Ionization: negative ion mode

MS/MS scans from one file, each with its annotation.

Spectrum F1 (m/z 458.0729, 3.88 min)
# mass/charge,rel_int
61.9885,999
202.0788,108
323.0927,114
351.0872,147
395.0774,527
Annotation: Level 4: C21H16NO11-.
Peaks:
  323.0927 C19H15O5-
  351.0872 C20H15O6-

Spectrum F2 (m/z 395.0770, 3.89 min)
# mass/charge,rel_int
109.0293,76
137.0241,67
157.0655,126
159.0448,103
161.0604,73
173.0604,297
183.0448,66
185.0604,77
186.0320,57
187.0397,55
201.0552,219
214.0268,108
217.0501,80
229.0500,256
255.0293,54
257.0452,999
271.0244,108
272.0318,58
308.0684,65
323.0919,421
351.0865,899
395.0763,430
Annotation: Composition C21H15O8-; not identified further. Estimated probability 0.97.
Peaks:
  109.0293 C6H5O2-
  137.0241 C7H5O3-
  157.0655 C11H9O-
  159.0448 C10H7O2-
  161.0604 C10H9O2-
  173.0604 C11H9O2-
  183.0448 C12H7O2-
  185.0604 C12H9O2-
  187.0397 C11H7O3-
  201.0552 C12H9O3-
  217.0501 C12H9O4-
  229.0500 C13H9O4-
  257.0452 C14H9O5-
  323.0919 C19H15O5- (C2O3 lost)
  351.0865 C20H15O6- (CO2 lost)
  395.0763 C21H15O8- precursor

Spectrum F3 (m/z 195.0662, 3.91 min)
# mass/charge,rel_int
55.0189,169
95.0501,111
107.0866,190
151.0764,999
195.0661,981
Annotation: Likely formula C10H12O4 ([M-H]-, ion C10H11O4-). Estimated probability 0.92.
Peaks:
  55.0189 C3H3O-
  95.0501 C6H7O-
  107.0866 C8H11- (C2O4 lost)
  151.0764 C9H11O2- (CO2 lost)
  195.0661 C10H11O4- precursor

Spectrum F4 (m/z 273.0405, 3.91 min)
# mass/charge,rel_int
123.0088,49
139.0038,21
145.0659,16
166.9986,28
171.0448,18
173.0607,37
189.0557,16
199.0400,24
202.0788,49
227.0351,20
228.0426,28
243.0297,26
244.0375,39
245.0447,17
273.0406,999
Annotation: Composition C14H9O6-; not identified further. Estimated probability 1.00.
Peaks:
  171.0448 C11H7O2-
  173.0607 C11H9O2- (C3O4 lost)
  189.0557 C11H9O3- (C3O3 lost)
  199.0400 C12H7O3- (C2H2O3 lost)
  227.0351 C13H7O4- (CH2O2 lost)
  228.0426 C13H8O4-•
  243.0297 C13H7O5- (CH2O lost)
  244.0375 C13H8O5-•
  245.0447 C13H9O5- (CO lost)
  273.0406 C14H9O6- precursor

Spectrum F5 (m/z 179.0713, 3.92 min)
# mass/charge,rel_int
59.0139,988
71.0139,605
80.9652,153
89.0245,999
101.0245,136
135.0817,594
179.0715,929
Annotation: Composition C10H11O3-; not identified further. Estimated probability 1.00.
Peaks:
  59.0139 C2H3O2-
  71.0139 C3H3O2-
  89.0245 C3H5O3- (C7H6 lost)
  101.0245 C4H5O3- (C6H6 lost)
  135.0817 C9H11O- (CO2 lost)
  179.0715 C10H11O3- precursor

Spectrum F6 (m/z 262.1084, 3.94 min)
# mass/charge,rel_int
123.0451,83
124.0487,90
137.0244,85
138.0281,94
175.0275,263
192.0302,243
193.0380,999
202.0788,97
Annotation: Ion formula probably C14H16NO4-. Estimated probability 0.84.
Peaks:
  123.0451 C7H7O2-
  137.0244 C7H5O3-
  175.0275 C9H5NO3-•
  192.0302 C9H6NO4- (C5H10 lost)
  193.0380 C9H7NO4-•

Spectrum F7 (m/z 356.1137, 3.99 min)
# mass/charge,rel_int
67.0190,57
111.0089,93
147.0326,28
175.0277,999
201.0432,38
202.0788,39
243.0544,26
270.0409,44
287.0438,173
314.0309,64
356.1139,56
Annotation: Formula only (level 4): C19H19NO6, [M-H]-.
Peaks:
  67.0190 C4H3O-
  111.0089 C5H3O3-
  175.0277 C9H5NO3-•
  270.0409 C14H8NO5- (C5H10O lost)
  287.0438 C14H9NO6-•
  356.1139 C19H18NO6- precursor

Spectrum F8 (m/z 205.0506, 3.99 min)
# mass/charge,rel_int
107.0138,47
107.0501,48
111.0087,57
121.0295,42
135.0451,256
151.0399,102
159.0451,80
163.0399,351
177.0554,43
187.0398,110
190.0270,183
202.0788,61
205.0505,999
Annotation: Composition C11H9O4-; not identified further. Estimated probability 1.00.
Peaks:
  107.0501 C7H7O- (C4H2O3 lost)
  111.0087 C5H3O3- (C6H6O lost)
  121.0295 C7H5O2- (C4H4O2 lost)
  135.0451 C8H7O2- (C3H2O2 lost)
  151.0399 C8H7O3- (C3H2O lost)
  159.0451 C10H7O2- (CH2O2 lost)
  163.0399 C9H7O3- (C2H2O lost)
  177.0554 C10H9O3- (CO lost)
  187.0398 C11H7O3- (H2O lost)
  190.0270 C10H6O4-•
  205.0505 C11H9O4- precursor

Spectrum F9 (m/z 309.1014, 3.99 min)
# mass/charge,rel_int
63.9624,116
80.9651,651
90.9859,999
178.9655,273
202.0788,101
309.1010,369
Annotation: Likely formula C12H22O7S ([M-H]-, ion C12H21O7S-). Estimated probability 1.00.
Peaks:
  80.9651 HO3S-
  90.9859 C2H3O2S-
  178.9655 C4H3O6S-
  309.1010 C12H21O7S- precursor
Structure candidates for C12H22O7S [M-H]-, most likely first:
  0.16 4-(2-ethylhexoxy)-4-oxo-2-sulfobutanoic acid, CCCCC(CC)COC(=O)CC(C(=O)O)S(=O)(=O)O
  0.12 4-(2-ethylhexoxy)-4-oxo-3-sulfobutanoic acid, CCCCC(CC)COC(=O)C(CC(=O)O)S(=O)(=O)O
  0.08 4-octoxy-4-oxo-3-sulfobutanoic acid, CCCCCCCCOC(=O)C(CC(=O)O)S(=O)(=O)O
  0.05 4-octan-2-yloxy-4-oxo-3-sulfobutanoic acid, CCCCCCC(C)OC(=O)C(CC(=O)O)S(=O)(=O)O
  0.59 not listed

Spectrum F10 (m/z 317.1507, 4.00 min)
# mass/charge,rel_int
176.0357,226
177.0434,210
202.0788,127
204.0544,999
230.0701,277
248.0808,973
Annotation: Ion C17H21N2O4-; neutral C17H22N2O4, RDBE 8; structure open.
Peaks:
  176.0357 C9H6NO3-
  177.0434 C9H7NO3-•
  204.0544 C10H8N2O3-•
  230.0701 C12H10N2O3-•
  248.0808 C12H12N2O4-•

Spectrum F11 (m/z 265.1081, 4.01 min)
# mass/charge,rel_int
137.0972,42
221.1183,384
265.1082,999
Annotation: Likely formula C14H18O5 ([M-H]-, ion C14H17O5-). Estimated probability 0.91.
Peaks:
  137.0972 C9H13O-
  221.1183 C13H17O3- (CO2 lost)
  265.1082 C14H17O5- precursor

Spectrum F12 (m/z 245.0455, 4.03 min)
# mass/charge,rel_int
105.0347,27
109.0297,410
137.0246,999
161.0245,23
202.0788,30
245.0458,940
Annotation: Composition C13H9O5-; not identified further. Estimated probability 1.00.
Peaks:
  109.0297 C6H5O2-
  137.0246 C7H5O3-
  245.0458 C13H9O5- precursor
